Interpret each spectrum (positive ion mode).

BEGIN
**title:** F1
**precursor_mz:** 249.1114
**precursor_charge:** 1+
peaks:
231.102  100 (C14H15O3+ (loss of H2O))
249.111  28 (C14H17O4+ precursor)
121.101  26 (C9H13+)
107.085  25 (C8H11+)
213.091  20 (C14H13O2+ (loss of 2 H2O))
133.028  18 (C8H5O2+)
231.081  16
135.117  15 (C10H15+)
203.106  14 (C13H15O2+ (loss of CH2O2))
107.049  12 (C7H7O+)
END
Tentative composition C14H17O4+. Confidence 0.82. Elutes at 3.8 min.

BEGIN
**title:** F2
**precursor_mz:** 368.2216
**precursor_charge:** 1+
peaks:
368.221  100 (C23H30NO3+ precursor)
98.096  16 (C6H12N+)
305.154  16 (C21H21O2+ (loss of C2H9NO))
84.081  7 (C5H10N+)
70.065  5 (C4H8N+)
290.130  5 (C20H18O2+•)
123.041  4
274.132  3
237.110  3
END
Tentative composition C23H30NO3+. Confidence 0.60. Elutes at 4.7 min.

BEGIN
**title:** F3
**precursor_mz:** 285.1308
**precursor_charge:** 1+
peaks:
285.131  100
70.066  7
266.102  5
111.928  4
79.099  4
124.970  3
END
No annotation. Elutes at 0.5 min.

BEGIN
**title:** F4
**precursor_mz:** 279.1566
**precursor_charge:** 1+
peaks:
279.156  100 (C14H24NaO4+ precursor)
81.070  30 (C6H9+)
95.085  26 (C7H11+)
109.101  18 (C8H13+)
107.085  14 (C8H11+)
251.068  14
123.042  13 (C5H8NaO2+)
80.948  12
67.055  12 (C5H7+)
187.115  12
END
Ion formula C14H24NaO4+; adduct and structure open. Another ion of the same compound would help confirm this. Confidence 0.91. Elutes at 4.8 min.

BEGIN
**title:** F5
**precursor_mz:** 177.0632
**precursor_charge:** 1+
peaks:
133.073  100 (C6H10N2Na+ (loss of CO2))
177.063  18 (C7H10N2NaO2+ precursor)
131.019  12
149.012  8
172.952  6
154.035  6
149.029  4
134.077  3
158.081  3
167.022  3
END
C7H10N2NaO2+; most likely C7H10N2O2 as [M+Na]+. No structure assigned. Another ion of the same compound would help confirm this. Confidence 0.92. Elutes at 0.3 min.

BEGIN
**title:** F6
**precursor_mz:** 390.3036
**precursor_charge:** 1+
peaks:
326.305  100 (C20H40NO2+ (loss of CH4OS))
60.045  23 (C2H6NO+)
308.294  21
152.074  20 (C5H14NO2S+)
390.302  7 (C21H44NO3S+ precursor)
149.024  6
327.308  5
156.123  5
247.227  4 (C14H31O3+)
167.864  4
END
C21H44NO3S+; most likely C21H43NO3S as [M+H]+. No structure assigned. Confidence 0.92. Elutes at 6.6 min.
Structure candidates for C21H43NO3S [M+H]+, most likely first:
CCCCCCCCCCCCCCCC(=O)NC(CO)CCS(C)=O (in silico) 0.20
not listed 0.80

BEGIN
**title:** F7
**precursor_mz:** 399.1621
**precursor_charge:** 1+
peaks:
399.162  100 (C17H28NaO9+ precursor)
295.116  37 (C13H20NaO6+)
209.078  28 (C9H14NaO4+)
313.126  24 (C13H22NaO7+ (loss of C4H6O2))
213.073  24 (C8H14NaO5+)
227.089  23 (C9H16NaO5+)
195.063  12 (C8H12NaO4+)
123.042  6 (C5H8NaO2+)
137.057  4 (C6H10NaO2+)
66.907  4
END
C17H28NaO9+; most likely C17H28O9 as [M+Na]+. No structure assigned. Class: Carboxylic acids and derivatives. Confidence 0.97. Elutes at 4.0 min.
Structure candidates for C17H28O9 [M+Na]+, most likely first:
COC(=O)CC(C)OC(=O)CC(C)OC(=O)CC(C)OC(=O)CC(C)O (in silico) 0.20
not listed 0.80

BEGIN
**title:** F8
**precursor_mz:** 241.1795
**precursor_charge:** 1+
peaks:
223.169  100 (C14H23O2+ (loss of H2O))
125.096  48 (C8H13O+)
69.070  42 (C5H9+)
95.085  41 (C7H11+)
97.101  40 (C7H13+)
81.070  33 (C6H9+)
109.101  28 (C8H13+)
107.086  27 (C8H11+)
187.148  24 (C14H19+ (loss of 3 H2O))
97.065  21 (C6H9O+)
END
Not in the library, but it fragments like FA 18:2;O offset by -56.0626 = -C4H8. That gives C14H24O3 ([M+H]+). Treat the relationship as a lead only. Elutes at 4.0 min.

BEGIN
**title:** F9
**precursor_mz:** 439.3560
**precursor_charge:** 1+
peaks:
439.356  100 (C30H47O2+ precursor)
95.085  12 (C7H11+)
137.133  7 (C10H17+)
123.041  7
421.348  6
121.101  5 (C9H13+)
233.150  5
109.101  5 (C8H13+)
277.146  4
295.151  4
END
Ion formula C30H47O2+; adduct and structure open. Confidence 0.93. Elutes at 8.8 min.
Structure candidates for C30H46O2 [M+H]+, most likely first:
C=C1CC23CCC4C(C)(C(=O)OC5(C)CCC6(C(C)C)CC56)CCCC4(C)C2CCC1C3 0.13
24,25-epoxy-3-oxolanosta-7,9(11)-diene, CC(CCC1OC1(C)C)C1CCC2(C)C3=CCC4C(C)(C)C(=O)CCC4(C)C3=CCC12C 0.05
not listed 0.82

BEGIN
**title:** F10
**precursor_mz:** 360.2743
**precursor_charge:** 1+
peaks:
106.050  100 (C3H8NO3+)
60.045  30 (C2H6NO+)
88.039  17 (C3H6NO2+)
69.070  9 (C5H9+)
342.261  8
165.091  5 (C10H13O2+)
89.102  5
71.068  4
64.904  4
END
C19H38NO5+; most likely C19H37NO5 as [M+H]+. No structure assigned. Class: Carboxylic acids and derivatives. Confidence 0.96. Elutes at 6.2 min.
Structure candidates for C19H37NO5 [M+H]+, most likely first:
O=C(CCCCCCCCCCCCCCCO)NC(CO)C(=O)O (in silico) 0.10
3-hydroxyhexadecanoyl serine, CCCCCCCCCCCCCC(O)CC(=O)NC(CO)C(=O)O (in silico) 0.04
not listed 0.86

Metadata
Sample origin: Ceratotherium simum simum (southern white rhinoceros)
Acquired on: Q Exactive
Health: healthy
Method: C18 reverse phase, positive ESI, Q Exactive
Sex: male
Extract: methanol-water (1:1)
Material: feces
Data set: SD Zoo - Rhino fecal samples 2019
